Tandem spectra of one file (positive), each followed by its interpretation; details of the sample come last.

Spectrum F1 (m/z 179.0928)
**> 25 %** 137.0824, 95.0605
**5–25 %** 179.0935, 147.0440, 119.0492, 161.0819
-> Composition C8H11N4O+; not identified further. (p = 1.00). It comes off at 25 s.
Fragment ions: m/z 95.0605 C5H7N2+ (C3H4N2O lost) | m/z 137.0824 C6H9N4+ (C2H2O lost) | m/z 161.0819 C8H9N4+ (H2O lost) | m/z 179.0935 C8H11N4O+ (precursor)

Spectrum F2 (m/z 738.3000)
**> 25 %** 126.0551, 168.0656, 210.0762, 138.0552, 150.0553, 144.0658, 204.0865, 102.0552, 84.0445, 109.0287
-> [M+H]+ of (NAG)(DAM)-Aq (C29H47N5O17); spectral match. CC(=O)NC1C(OC2C(COC(C)=O)OC(O)C(NC(C)=O)C2OC(C)C(=O)NC(C)C(=O)NC(CCC(=O)O)C(N)=O)OC(CO)C(O)C1O Could also be (DAG)(NAM)-Aq (CC(=O)NC1C(OC2C(CO)OC(O)C(NC(C)=O)C2OC(C)C(=O)NC(C)C(=O)NC(CCC(=O)O)C(N)=O)OC(COC(C)=O)C(O)C1O). It comes off at 39 s.
Fragment ions: m/z 84.0445 C4H6NO+ | m/z 102.0552 C4H8NO2+ | m/z 109.0287 C6H5O2+ | m/z 126.0551 C6H8NO2+ | m/z 138.0552 C7H8NO2+ | m/z 144.0658 C6H10NO3+ | m/z 150.0553 C8H8NO2+ | m/z 168.0656 C8H10NO3+ | m/z 204.0865 C8H14NO5+ | m/z 210.0762 C10H12NO4+

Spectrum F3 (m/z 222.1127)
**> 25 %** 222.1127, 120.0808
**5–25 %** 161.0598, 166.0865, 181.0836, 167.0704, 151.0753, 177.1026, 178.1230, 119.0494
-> Composition C12H16NO3+; not identified further. (p = 0.99). It comes off at 62 s.
Fragment ions: m/z 119.0494 C8H7O+ (C4H9NO2 lost) | m/z 120.0808 C8H10N+ (C4H6O3 lost) | m/z 151.0753 C9H11O2+ (C3H5NO lost) | m/z 161.0598 C10H9O2+ (C2H7NO lost) | m/z 166.0865 C9H12NO2+ (C3H4O lost) | m/z 167.0704 C9H11O3+ (C3H5N lost) | m/z 178.1230 C11H16NO+ (CO2 lost) | m/z 222.1127 C12H16NO3+ (precursor)

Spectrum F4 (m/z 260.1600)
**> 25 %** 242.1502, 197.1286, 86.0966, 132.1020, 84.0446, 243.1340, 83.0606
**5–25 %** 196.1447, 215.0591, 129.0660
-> C11H22N3O4+; most likely C11H21N3O4 as [M+H]+. No structure assigned. Likely class: Carboxylic acids and derivatives. (p = 0.98). It comes off at 36 s.
Fragment ions: m/z 83.0606 C4H7N2+ (C7H15NO4 lost) | m/z 84.0446 C4H6NO+ (C7H16N2O3 lost) | m/z 86.0966 C5H12N+ (C6H10N2O4 lost) | m/z 129.0660 C5H9N2O2+ (C6H13NO2 lost) | m/z 132.1020 C6H14NO2+ (C5H8N2O2 lost) | m/z 196.1447 C10H18N3O+ (CH2O2 + H2O lost) | m/z 197.1286 C10H17N2O2+ (CH5NO2 lost) | m/z 242.1502 C11H20N3O3+ (H2O lost) | m/z 243.1340 C11H19N2O4+ (NH3 lost)
Candidates for C11H21N3O4 [M+H]+, with the chance of each: 0.10 Gln-Ile, CCC(C)C(NC(=O)C(N)CCC(N)=O)C(=O)O | 0.06 Gln-Leu, CC(C)CC(NC(=O)C(N)CCC(N)=O)C(=O)O | 0.84 other

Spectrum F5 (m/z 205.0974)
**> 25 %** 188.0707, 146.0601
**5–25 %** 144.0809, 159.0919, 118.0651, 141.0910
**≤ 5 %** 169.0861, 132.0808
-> Level 2: Tryptophan | C11H12N2O2 | [M+H]+ | NC(Cc1c[nH]c2ccccc12)C(=O)O Ambiguous: O=C(O)CNCc1c[nH]c2ccccc12 fits too. Belongs to Organoheterocyclic compounds > Indoles and derivatives. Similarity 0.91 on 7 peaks. It comes off at 57 s.
Fragment ions: m/z 118.0651 C8H8N+ (C3H5NO2 lost) | m/z 132.0808 C9H10N+ (C2H3NO2 lost) | m/z 144.0809 C10H10N+ (CH3NO2 lost) | m/z 146.0601 C9H8NO+ (C2H5NO lost) | m/z 159.0919 C10H11N2+ (CH2O2 lost) | m/z 188.0707 C11H10NO2+ (NH3 lost)

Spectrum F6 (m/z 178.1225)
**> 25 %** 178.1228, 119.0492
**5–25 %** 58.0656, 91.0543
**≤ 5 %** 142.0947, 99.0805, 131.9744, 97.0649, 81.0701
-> Composition C11H16NO+; not identified further. (p = 1.00). It comes off at 64 s.
Fragment ions: m/z 58.0656 C3H8N+ (C8H8O lost) | m/z 81.0701 C6H9+ (C5H7NO lost) | m/z 91.0543 C7H7+ (C4H9NO lost) | m/z 97.0649 C6H9O+ (C5H7N lost) | m/z 99.0805 C6H11O+ (C5H5N lost) | m/z 119.0492 C8H7O+ (C3H9N lost) | m/z 178.1228 C11H16NO+ (precursor)
Candidates for C11H16NO [M]+, with the chance of each: 0.15 (3-formylphenyl)methyl-trimethylazanium, C[N+](C)(C)Cc1cccc(C=O)c1 | 0.15 (2-formylphenyl)methyl-trimethylazanium, C[N+](C)(C)Cc1ccccc1C=O | 0.15 trimethyl(phenacyl)azanium, C[N+](C)(C)CC(=O)c1ccccc1 | 0.04 (4-formylphenyl)methyl-trimethylazanium, C[N+](C)(C)Cc1ccc(C=O)cc1 | 0.51 other

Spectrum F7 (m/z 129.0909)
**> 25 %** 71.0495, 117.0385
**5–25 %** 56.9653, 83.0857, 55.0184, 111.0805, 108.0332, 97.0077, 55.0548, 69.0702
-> C7H13O2+; most likely C7H12O2 as [M+H]+. No structure assigned. (p = 0.94). It comes off at 75 s.
Fragment ions: m/z 55.0184 C3H3O+ (C4H10O lost) | m/z 55.0548 C4H7+ (C3H6O2 lost) | m/z 69.0702 C5H9+ (C2H4O2 lost) | m/z 71.0495 C4H7O+ (C3H6O lost) | m/z 83.0857 C6H11+ (CH2O2 lost) | m/z 111.0805 C7H11O+ (H2O lost)

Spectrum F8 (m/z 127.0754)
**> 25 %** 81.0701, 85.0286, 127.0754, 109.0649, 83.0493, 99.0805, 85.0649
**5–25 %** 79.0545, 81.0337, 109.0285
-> Composition C7H11O2+; not identified further. (p = 1.00). It comes off at 38 s.
Fragment ions: m/z 79.0545 C6H7+ (CH4O2 lost) | m/z 81.0337 C5H5O+ (C2H6O lost) | m/z 81.0701 C6H9+ (CH2O2 lost) | m/z 83.0493 C5H7O+ (C2H4O lost) | m/z 85.0286 C4H5O2+ (C3H6 lost) | m/z 85.0649 C5H9O+ (C2H2O lost) | m/z 99.0805 C6H11O+ (CO lost) | m/z 109.0649 C7H9O+ (H2O lost) | m/z 127.0754 C7H11O2+ (precursor)

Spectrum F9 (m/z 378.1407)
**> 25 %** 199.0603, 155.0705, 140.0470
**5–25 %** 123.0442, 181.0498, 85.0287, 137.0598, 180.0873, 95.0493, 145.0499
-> [M+NH4]+ of C15H20O10: Glucosyringic acid, COc1cc(C(=O)O)cc(OC)c1OC1OC(CO)C(O)C(O)C1O, or an isomer much like it. Likely class: Tannins. (p = 0.94). It comes off at 41 s.
Fragment ions: m/z 85.0287 C4H5O2+ | m/z 95.0493 C6H7O+ | m/z 123.0442 C7H7O2+ | m/z 137.0598 C8H9O2+ | m/z 140.0470 C7H8O3+• | m/z 145.0499 C6H9O4+ | m/z 155.0705 C8H11O3+ | m/z 180.0873 C6H14NO5+ (C9H10O5 lost) | m/z 181.0498 C9H9O4+ (C6H15NO6 lost) | m/z 199.0603 C9H11O5+ (C6H13NO5 lost)
Candidates for C15H20O10 [M+NH4]+, with the chance of each: 0.40 Glucosyringic acid, COc1cc(C(=O)O)cc(OC)c1OC1OC(CO)C(O)C(O)C1O | 0.12 Benzoic acid + 1O, 2MeO, O-Hex, COc1cc(C(=O)OC2OC(CO)C(O)C(O)C2O)cc(OC)c1O | 0.48 other

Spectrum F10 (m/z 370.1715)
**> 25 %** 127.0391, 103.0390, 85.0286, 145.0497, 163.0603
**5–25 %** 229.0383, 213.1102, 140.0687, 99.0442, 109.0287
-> C14H28NO10+; most likely C14H24O10 as [M+NH4]+. No structure assigned. Likely class: Saccharolipids. (p = 0.97). It comes off at 72 s.
Fragment ions: m/z 85.0286 C4H5O2+ | m/z 99.0442 C5H7O2+ | m/z 103.0390 C4H7O3+ | m/z 109.0287 C6H5O2+ | m/z 127.0391 C6H7O3+ | m/z 145.0497 C6H9O4+ | m/z 163.0603 C6H11O5+
Candidates for C14H24O10 [M+NH4]+, with the chance of each: 0.23 CCOC1OC(COC(=O)CC(C)(O)CC(=O)O)C(O)C(O)C1O | 0.07 CCOC1OC(CO)C(OC(=O)CC(C)(O)CC(=O)O)C(O)C1O | 0.70 other

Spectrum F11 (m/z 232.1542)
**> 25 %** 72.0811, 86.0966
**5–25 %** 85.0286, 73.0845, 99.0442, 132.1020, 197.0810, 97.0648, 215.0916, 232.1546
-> Composition C11H22NO4+; not identified further. Likely class: Carboxylic acids and derivatives. (p = 1.00). It comes off at 56 s.
Fragment ions: m/z 72.0811 C4H10N+ (C7H12O4 lost) | m/z 85.0286 C4H5O2+ (C7H17NO2 lost) | m/z 86.0966 C5H12N+ (C6H10O4 lost) | m/z 97.0648 C6H9O+ (C5H13NO3 lost) | m/z 99.0442 C5H7O2+ (C6H15NO2 lost) | m/z 132.1020 C6H14NO2+ (C5H8O2 lost) | m/z 232.1546 C11H22NO4+ (precursor)

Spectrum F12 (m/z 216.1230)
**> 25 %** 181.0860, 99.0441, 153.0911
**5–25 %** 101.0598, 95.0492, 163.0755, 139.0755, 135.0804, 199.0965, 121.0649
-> C10H18NO4+; most likely C10H14O4 as [M+NH4]+. No structure assigned. (p = 0.99). It comes off at 68 s.
Fragment ions: m/z 95.0492 C6H7O+ (C4H11NO3 lost) | m/z 99.0441 C5H7O2+ (C5H11NO2 lost) | m/z 101.0598 C5H9O2+ (C5H9NO2 lost) | m/z 121.0649 C8H9O+ (C2H9NO3 lost) | m/z 139.0755 C8H11O2+ (C2H7NO2 lost) | m/z 153.0911 C9H13O2+ (CH5NO2 lost) | m/z 163.0755 C10H11O2+ (2 H2O + NH3 lost) | m/z 181.0860 C10H13O3+ (H2O + NH3 lost) | m/z 199.0965 C10H15O4+ (NH3 lost)
Candidates for C10H14O4 [M+NH4]+, with the chance of each: 0.23 1-(2-methyl-5-oxooxolan-2-yl)pentane-1,4-dione, CC(=O)CCC(=O)C1(C)CCC(=O)O1 | 0.03 CC1C2OC3(C)CC(=O)C1CC3(O)O2 | 0.74 other

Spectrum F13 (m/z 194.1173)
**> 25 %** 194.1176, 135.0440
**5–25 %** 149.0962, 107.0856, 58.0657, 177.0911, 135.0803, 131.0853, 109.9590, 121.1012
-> Composition C11H16NO2+; not identified further. (p = 1.00). It comes off at 79 s.
Fragment ions: m/z 107.0856 C8H11+ (C3H5NO2 lost) | m/z 131.0853 C10H11+ (CH5NO2 lost) | m/z 135.0440 C8H7O2+ (C3H9N lost) | m/z 177.0911 C11H13O2+ (NH3 lost) | m/z 194.1176 C11H16NO2+ (precursor)

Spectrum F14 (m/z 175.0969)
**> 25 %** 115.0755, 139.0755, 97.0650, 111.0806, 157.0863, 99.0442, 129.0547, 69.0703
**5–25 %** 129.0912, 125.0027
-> C8H15O4+; most likely C8H14O4 as [M+H]+. No structure assigned. (p = 0.91). It comes off at 33 s.
Fragment ions: m/z 69.0703 C5H9+ (C3H6O4 lost) | m/z 97.0650 C6H9O+ (C2H6O3 lost) | m/z 99.0442 C5H7O2+ (C3H8O2 lost) | m/z 111.0806 C7H11O+ (CH2O2 + H2O lost) | m/z 115.0755 C6H11O2+ (C2H4O2 lost) | m/z 129.0547 C6H9O3+ (C2H6O lost) | m/z 129.0912 C7H13O2+ (CH2O2 lost) | m/z 139.0755 C8H11O2+ (2 H2O lost) | m/z 157.0863 C8H13O3+ (H2O lost)

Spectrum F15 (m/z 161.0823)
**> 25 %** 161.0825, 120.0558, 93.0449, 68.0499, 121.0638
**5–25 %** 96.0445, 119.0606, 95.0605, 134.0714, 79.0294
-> Composition C8H9N4+; not identified further. (p = 1.00). It comes off at 23 s.
Fragment ions: m/z 68.0499 C4H6N+ (C4H3N3 lost) | m/z 79.0294 C4H3N2+ (C4H6N2 lost) | m/z 93.0449 C5H5N2+ (C3H4N2 lost) | m/z 95.0605 C5H7N2+ (C3H2N2 lost) | m/z 119.0606 C7H7N2+ (CH2N2 lost) | m/z 120.0558 C6H6N3+ (C2H3N lost) | m/z 121.0638 C6H7N3+• | m/z 134.0714 C7H8N3+ (HCN lost) | m/z 161.0825 C8H9N4+ (precursor)

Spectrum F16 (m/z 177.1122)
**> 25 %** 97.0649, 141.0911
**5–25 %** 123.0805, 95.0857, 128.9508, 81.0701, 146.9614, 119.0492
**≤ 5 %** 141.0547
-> C8H17O4+; most likely C8H16O4 as [M+H]+. No structure assigned. (p = 0.96). It comes off at 44 s.
Fragment ions: m/z 81.0701 C6H9+ (C2H8O4 lost) | m/z 95.0857 C7H11+ (CH6O4 lost) | m/z 97.0649 C6H9O+ (C2H8O3 lost) | m/z 141.0911 C8H13O2+ (2 H2O lost)
Candidates for C8H16O4 [M+H]+, with the chance of each: 0.18 CC(O)C1(O)CCC(O)OC1C (in silico) | 0.04 2,3-Dihydropyrenophorolic acid, CC(O)CCC(O)CCC(=O)O | 0.78 other

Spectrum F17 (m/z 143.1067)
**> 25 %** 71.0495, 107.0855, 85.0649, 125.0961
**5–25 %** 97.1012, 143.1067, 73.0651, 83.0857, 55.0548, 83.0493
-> C8H15O2+; most likely C8H14O2 as [M+H]+. No structure assigned. (p = 0.89). It comes off at 57 s.
Fragment ions: m/z 55.0548 C4H7+ (C4H8O2 lost) | m/z 71.0495 C4H7O+ (C4H8O lost) | m/z 73.0651 C4H9O+ (C4H6O lost) | m/z 83.0493 C5H7O+ (C3H8O lost) | m/z 83.0857 C6H11+ (C2H4O2 lost) | m/z 85.0649 C5H9O+ (C3H6O lost) | m/z 97.1012 C7H13+ (CH2O2 lost) | m/z 107.0855 C8H11+ (2 H2O lost) | m/z 143.1067 C8H15O2+ (precursor)

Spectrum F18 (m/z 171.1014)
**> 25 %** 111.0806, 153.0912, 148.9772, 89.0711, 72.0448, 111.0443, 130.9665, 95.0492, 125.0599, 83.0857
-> C9H15O3+; most likely C9H14O3 as [M+H]+. No structure assigned. (p = 0.98). It comes off at 43 s.
Fragment ions: m/z 83.0857 C6H11+ (C3H4O3 lost) | m/z 95.0492 C6H7O+ (C3H8O2 lost) | m/z 111.0443 C6H7O2+ (C3H8O lost) | m/z 111.0806 C7H11O+ (C2H4O2 lost) | m/z 125.0599 C7H9O2+ (C2H6O lost) | m/z 153.0912 C9H13O2+ (H2O lost)

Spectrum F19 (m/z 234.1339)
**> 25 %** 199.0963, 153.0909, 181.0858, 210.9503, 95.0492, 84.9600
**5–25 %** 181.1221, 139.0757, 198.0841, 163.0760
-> Composition C10H20NO5+; not identified further. (p = 0.99). It comes off at 70 s.
Fragment ions: m/z 95.0492 C6H7O+ (C4H13NO4 lost) | m/z 139.0757 C8H11O2+ (C2H9NO3 lost) | m/z 153.0909 C9H13O2+ (CH7NO3 lost) | m/z 163.0760 C10H11O2+ (H9NO3 lost) | m/z 181.0858 C10H13O3+ (2 H2O + NH3 lost) | m/z 199.0963 C10H15O4+ (H2O + NH3 lost)

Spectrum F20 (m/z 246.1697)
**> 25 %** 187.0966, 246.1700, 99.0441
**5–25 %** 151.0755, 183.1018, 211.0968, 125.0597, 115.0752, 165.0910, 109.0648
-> Composition C12H24NO4+; not identified further. (p = 0.96). It comes off at 76 s.
Fragment ions: m/z 99.0441 C5H7O2+ (C7H17NO2 lost) | m/z 109.0648 C7H9O+ (C5H15NO3 lost) | m/z 115.0752 C6H11O2+ (C6H13NO2 lost) | m/z 125.0597 C7H9O2+ (C5H15NO2 lost) | m/z 151.0755 C9H11O2+ (C3H13NO2 lost) | m/z 165.0910 C10H13O2+ (C2H11NO2 lost) | m/z 183.1018 C10H15O3+ (C2H9NO lost) | m/z 187.0966 C9H15O4+ (C3H9N lost) | m/z 246.1700 C12H24NO4+ (precursor)

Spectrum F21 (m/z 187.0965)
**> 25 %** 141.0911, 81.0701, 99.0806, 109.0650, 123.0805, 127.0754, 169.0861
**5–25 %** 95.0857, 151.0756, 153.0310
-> C9H15O4+; most likely C9H14O4 as [M+H]+. No structure assigned. (p = 0.97). It comes off at 48 s.
Fragment ions: m/z 81.0701 C6H9+ (C3H6O4 lost) | m/z 95.0857 C7H11+ (C2H4O4 lost) | m/z 99.0806 C6H11O+ (C3H4O3 lost) | m/z 109.0650 C7H9O+ (C2H6O3 lost) | m/z 127.0754 C7H11O2+ (C2H4O2 lost) | m/z 141.0911 C8H13O2+ (CH2O2 lost) | m/z 151.0756 C9H11O2+ (2 H2O lost) | m/z 169.0861 C9H13O3+ (H2O lost)

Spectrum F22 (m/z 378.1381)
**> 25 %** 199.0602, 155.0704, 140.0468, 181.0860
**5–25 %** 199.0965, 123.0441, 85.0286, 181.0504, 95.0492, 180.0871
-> [M+NH4]+ of C15H20O10: Glucosyringic acid, COc1cc(C(=O)O)cc(OC)c1OC1OC(CO)C(O)C(O)C1O, or an isomer much like it. Likely class: Tannins. (p = 0.94). It comes off at 63 s.
Fragment ions: m/z 85.0286 C4H5O2+ | m/z 95.0492 C6H7O+ | m/z 123.0441 C7H7O2+ | m/z 140.0468 C7H8O3+• | m/z 155.0704 C8H11O3+ | m/z 180.0871 C6H14NO5+ (C9H10O5 lost) | m/z 181.0504 C9H9O4+ (C6H15NO6 lost) | m/z 181.0860 C10H13O3+ (C5H11NO7 lost) | m/z 199.0602 C9H11O5+ (C6H13NO5 lost) | m/z 199.0965 C10H15O4+ (C5H9NO6 lost)
Candidates for C15H20O10 [M+NH4]+, with the chance of each: 0.35 Glucosyringic acid, COc1cc(C(=O)O)cc(OC)c1OC1OC(CO)C(O)C(O)C1O | 0.18 Benzoic acid + 1O, 2MeO, O-Hex, COc1cc(C(=O)OC2OC(CO)C(O)C(O)C2O)cc(OC)c1O | 0.47 other

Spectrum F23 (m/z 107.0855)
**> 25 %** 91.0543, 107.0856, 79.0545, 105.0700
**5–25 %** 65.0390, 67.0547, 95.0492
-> Composition C8H11+; not identified further. (p = 1.00). It comes off at 60 s.
Fragment ions: m/z 65.0390 C5H5+ (C3H6 lost) | m/z 67.0547 C5H7+ (C3H4 lost) | m/z 79.0545 C6H7+ (C2H4 lost) | m/z 91.0543 C7H7+ (CH4 lost) | m/z 107.0856 C8H11+ (precursor)

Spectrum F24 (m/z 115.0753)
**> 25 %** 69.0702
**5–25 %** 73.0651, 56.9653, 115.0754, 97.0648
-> C6H11O2+; most likely C6H10O2 as [M+H]+. No structure assigned. Likely class: Lactones. (p = 0.97). It comes off at 71 s.
Fragment ions: m/z 69.0702 C5H9+ (CH2O2 lost) | m/z 73.0651 C4H9O+ (C2H2O lost) | m/z 97.0648 C6H9O+ (H2O lost) | m/z 115.0754 C6H11O2+ (precursor)
Candidates for C6H10O2 [M+H]+, with the chance of each: 0.27 Caprolactone, O=C1CCCCCO1 | 0.05 5-Hexanolide, CC1CCCC(=O)O1 | 0.04 Gamma-Caprolactone, CCC1CCC(=O)O1 | 0.64 other

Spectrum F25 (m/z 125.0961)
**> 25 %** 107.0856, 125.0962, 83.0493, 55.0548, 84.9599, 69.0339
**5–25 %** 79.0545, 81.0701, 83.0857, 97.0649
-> Ion formula probably C8H13O+. May be an in-source fragment. (p = 0.89). It comes off at 59 s.
Fragment ions: m/z 55.0548 C4H7+ (C4H6O lost) | m/z 69.0339 C4H5O+ (C4H8 lost) | m/z 79.0545 C6H7+ (C2H6O lost) | m/z 81.0701 C6H9+ (C2H4O lost) | m/z 83.0493 C5H7O+ (C3H6 lost) | m/z 83.0857 C6H11+ (C2H2O lost) | m/z 97.0649 C6H9O+ (C2H4 lost) | m/z 107.0856 C8H11+ (H2O lost)

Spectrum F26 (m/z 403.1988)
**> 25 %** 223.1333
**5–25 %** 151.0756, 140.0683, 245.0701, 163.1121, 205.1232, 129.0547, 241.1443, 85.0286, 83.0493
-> C19H31O9+; most likely C19H30O9 as [M+H]+. No structure assigned. (p = 0.94). It comes off at 62 s.
Fragment ions: m/z 83.0493 C5H7O+ | m/z 85.0286 C4H5O2+ | m/z 129.0547 C6H9O3+ | m/z 151.0756 C9H11O2+ | m/z 163.1121 C11H15O+ | m/z 205.1232 C13H17O2+ (C6H14O7 lost) | m/z 223.1333 C13H19O3+ (C6H12O6 lost) | m/z 241.1443 C13H21O4+ (C6H10O5 lost)

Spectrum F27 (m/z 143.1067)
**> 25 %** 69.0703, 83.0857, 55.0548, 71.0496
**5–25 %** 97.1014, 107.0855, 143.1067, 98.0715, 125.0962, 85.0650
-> C8H15O2+; most likely C8H14O2 as [M+H]+. No structure assigned. (p = 0.81). It comes off at 31 s.
Fragment ions: m/z 55.0548 C4H7+ (C4H8O2 lost) | m/z 69.0703 C5H9+ (C3H6O2 lost) | m/z 71.0496 C4H7O+ (C4H8O lost) | m/z 83.0857 C6H11+ (C2H4O2 lost) | m/z 85.0650 C5H9O+ (C3H6O lost) | m/z 97.1014 C7H13+ (CH2O2 lost) | m/z 107.0855 C8H11+ (2 H2O lost) | m/z 143.1067 C8H15O2+ (precursor)
Candidates for C8H14O2 [M+H]+, with the chance of each: 0.10 CCCC1CCCC(=O)O1 | 0.90 other

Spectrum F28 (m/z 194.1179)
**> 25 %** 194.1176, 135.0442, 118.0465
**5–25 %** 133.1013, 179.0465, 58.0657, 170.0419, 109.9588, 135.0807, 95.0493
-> Composition C11H16NO2+; not identified further. (p = 0.98). It comes off at 56 s.
Fragment ions: m/z 58.0657 C3H8N+ (C8H8O2 lost) | m/z 95.0493 C6H7O+ (C5H9NO lost) | m/z 135.0442 C8H7O2+ (C3H9N lost) | m/z 194.1176 C11H16NO2+ (precursor)

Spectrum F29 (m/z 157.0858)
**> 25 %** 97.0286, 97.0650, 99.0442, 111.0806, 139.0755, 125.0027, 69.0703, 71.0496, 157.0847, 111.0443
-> Composition C8H13O3+; not identified further. (p = 1.00). It comes off at 35 s.
Fragment ions: m/z 69.0703 C5H9+ (C3H4O3 lost) | m/z 71.0496 C4H7O+ (C4H6O2 lost) | m/z 97.0286 C5H5O2+ (C3H8O lost) | m/z 97.0650 C6H9O+ (C2H4O2 lost) | m/z 99.0442 C5H7O2+ (C3H6O lost) | m/z 111.0443 C6H7O2+ (C2H6O lost) | m/z 111.0806 C7H11O+ (CH2O2 lost) | m/z 139.0755 C8H11O2+ (H2O lost) | m/z 157.0847 C8H13O3+ (precursor)

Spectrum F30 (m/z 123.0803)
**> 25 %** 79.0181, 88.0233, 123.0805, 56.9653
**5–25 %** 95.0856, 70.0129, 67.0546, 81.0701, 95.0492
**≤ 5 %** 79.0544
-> C8H11O+; most likely C8H10O as [M+H]+. No structure assigned. (p = 0.98). It comes off at 70 s.
Fragment ions: m/z 67.0546 C5H7+ (C3H4O lost) | m/z 79.0181 C5H3O+ (C3H8 lost) | m/z 79.0544 C6H7+ (C2H4O lost) | m/z 81.0701 C6H9+ (C2H2O lost) | m/z 95.0492 C6H7O+ (C2H4 lost) | m/z 95.0856 C7H11+ (CO lost)

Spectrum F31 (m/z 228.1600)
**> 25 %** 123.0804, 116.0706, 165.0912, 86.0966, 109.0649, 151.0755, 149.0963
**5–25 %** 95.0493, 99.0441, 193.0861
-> Composition C12H22NO3+; not identified further. (p = 1.00). It comes off at 79 s.
Fragment ions: m/z 95.0493 C6H7O+ (C6H15NO2 lost) | m/z 99.0441 C5H7O2+ (C7H15NO lost) | m/z 109.0649 C7H9O+ (C5H13NO2 lost) | m/z 151.0755 C9H11O2+ (C3H11NO lost) | m/z 165.0912 C10H13O2+ (C2H9NO lost)

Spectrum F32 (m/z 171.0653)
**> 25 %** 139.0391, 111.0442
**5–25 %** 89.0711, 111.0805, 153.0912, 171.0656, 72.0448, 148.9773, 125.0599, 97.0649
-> C8H11O4+; most likely C8H10O4 as [M+H]+. No structure assigned. (p = 1.00). It comes off at 48 s.
Fragment ions: m/z 97.0649 C6H9O+ (C2H2O3 lost) | m/z 111.0442 C6H7O2+ (C2H4O2 lost) | m/z 125.0599 C7H9O2+ (CH2O2 lost) | m/z 139.0391 C7H7O3+ (CH4O lost) | m/z 171.0656 C8H11O4+ (precursor)

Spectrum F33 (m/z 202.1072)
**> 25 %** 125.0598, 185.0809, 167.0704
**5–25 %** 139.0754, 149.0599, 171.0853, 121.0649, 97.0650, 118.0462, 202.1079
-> Composition C9H16NO4+; not identified further. (p = 1.00). It comes off at 58 s.
Fragment ions: m/z 97.0650 C6H9O+ (C3H7NO3 lost) | m/z 121.0649 C8H9O+ (CH7NO3 lost) | m/z 125.0598 C7H9O2+ (C2H7NO2 lost) | m/z 139.0754 C8H11O2+ (CH5NO2 lost) | m/z 149.0599 C9H9O2+ (2 H2O + NH3 lost) | m/z 167.0704 C9H11O3+ (H2O + NH3 lost) | m/z 185.0809 C9H13O4+ (NH3 lost) | m/z 202.1079 C9H16NO4+ (precursor)

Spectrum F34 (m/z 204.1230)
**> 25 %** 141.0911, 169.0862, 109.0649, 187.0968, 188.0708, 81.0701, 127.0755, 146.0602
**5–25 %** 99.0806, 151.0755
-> Composition C9H18NO4+; not identified further. (p = 1.00). It comes off at 55 s.
Fragment ions: m/z 81.0701 C6H9+ (C3H9NO4 lost) | m/z 99.0806 C6H11O+ (C3H7NO3 lost) | m/z 109.0649 C7H9O+ (C2H9NO3 lost) | m/z 127.0755 C7H11O2+ (C2H7NO2 lost) | m/z 141.0911 C8H13O2+ (CH5NO2 lost) | m/z 151.0755 C9H11O2+ (2 H2O + NH3 lost) | m/z 169.0862 C9H13O3+ (H2O + NH3 lost) | m/z 187.0968 C9H15O4+ (NH3 lost)

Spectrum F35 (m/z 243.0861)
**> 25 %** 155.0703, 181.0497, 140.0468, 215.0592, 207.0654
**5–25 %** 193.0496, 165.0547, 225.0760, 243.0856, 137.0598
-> C11H15O6+; most likely C11H14O6 as [M+H]+. No structure assigned. Likely class: Organooxygen compounds. (p = 0.99). It comes off at 63 s.
Fragment ions: m/z 137.0598 C8H9O2+ (C3H6O4 lost) | m/z 140.0468 C7H8O3+• | m/z 155.0703 C8H11O3+ (C3H4O3 lost) | m/z 165.0547 C9H9O3+ (C2H6O3 lost) | m/z 181.0497 C9H9O4+ (C2H6O2 lost) | m/z 193.0496 C10H9O4+ (CH6O2 lost) | m/z 207.0654 C11H11O4+ (2 H2O lost) | m/z 225.0760 C11H13O5+ (H2O lost) | m/z 243.0856 C11H15O6+ (precursor)
Candidates for C11H14O6 [M+H]+, with the chance of each: 0.48 2,3-dihydroxy-1-(4-hydroxy-3,5-dimethoxyphenyl)propan-1-one, COc1cc(C(=O)C(O)CO)cc(OC)c1O | 0.04 methyl 2-hydroxy-2-(4-hydroxy-3,5-dimethoxyphenyl)acetate, COC(=O)C(O)c1cc(OC)c(O)c(OC)c1 | 0.48 other

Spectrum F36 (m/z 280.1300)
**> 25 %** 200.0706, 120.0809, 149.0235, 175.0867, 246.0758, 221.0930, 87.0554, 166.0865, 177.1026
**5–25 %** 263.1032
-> Level 3: C13H17N3O4 | [M+H]+ | asparaginyl-phenylalanine or isomer | NC(=O)CC(N)C(=O)NC(Cc1ccccc1)C(=O)O. Compound class: Carboxylic acids and derivatives. It comes off at 62 s.
Fragment ions: m/z 87.0554 C3H7N2O+ (C10H11NO3 lost) | m/z 120.0809 C8H10N+ (C5H8N2O4 lost) | m/z 149.0235 C8H5O3+ (C5H13N3O lost) | m/z 166.0865 C9H12NO2+ (C4H6N2O2 lost) | m/z 175.0867 C10H11N2O+ (C3H7NO3 lost) | m/z 177.1026 C10H13N2O+ (C3H5NO3 lost) | m/z 200.0706 C12H10NO2+ (CH8N2O2 lost) | m/z 221.0930 C11H13N2O3+ (C2H5NO lost) | m/z 263.1032 C13H15N2O4+ (NH3 lost)

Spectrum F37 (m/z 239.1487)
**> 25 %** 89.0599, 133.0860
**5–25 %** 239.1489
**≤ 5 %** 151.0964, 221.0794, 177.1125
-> Composition C10H23O6+; not identified further. Likely class: Organooxygen compounds. May be an in-source fragment. (p = 1.00). It comes off at 52 s.
Fragment ions: m/z 89.0599 C4H9O2+ (C6H14O4 lost) | m/z 151.0964 C6H15O4+ (C4H8O2 lost) | m/z 177.1125 C8H17O4+ (C2H6O2 lost) | m/z 239.1489 C10H23O6+ (precursor)

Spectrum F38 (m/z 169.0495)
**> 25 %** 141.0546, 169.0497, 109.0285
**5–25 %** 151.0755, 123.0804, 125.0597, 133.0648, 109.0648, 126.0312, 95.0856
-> C8H9O4+; most likely C8H8O4 as [M+H]+. No structure assigned. (p = 0.96). It comes off at 66 s.
Fragment ions: m/z 109.0285 C6H5O2+ (C2H4O2 lost) | m/z 125.0597 C7H9O2+ (CO2 lost) | m/z 126.0312 C6H6O3+• | m/z 141.0546 C7H9O3+ (CO lost) | m/z 169.0497 C8H9O4+ (precursor)
Candidates for C8H8O4 [M+H]+, with the chance of each: 0.18 2,6-Dimethoxyquinone, COC1=CC(=O)C=C(OC)C1=O | 0.14 2,5-Dimethoxy-1,4-benzoquinone, COC1=CC(=O)C(OC)=CC1=O | 0.05 4,5-dimethoxycyclohexa-3,5-diene-1,2-dione, COC1=CC(=O)C(=O)C=C1OC | 0.04 3,5-dimethoxycyclohexa-3,5-diene-1,2-dione, COC1=CC(=O)C(=O)C(OC)=C1 | 0.59 other

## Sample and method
Source: Homo sapiens
Acquired on: Q Exactive
Preparation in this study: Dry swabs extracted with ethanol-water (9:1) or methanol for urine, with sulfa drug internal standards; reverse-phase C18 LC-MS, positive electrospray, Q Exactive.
Clinical group: healthy
Material: vagina
Method: C18 positive ESI, Q Exactive
Extract: ethanol-water (9:1)
Study: Amerindians UrbanizationGradient
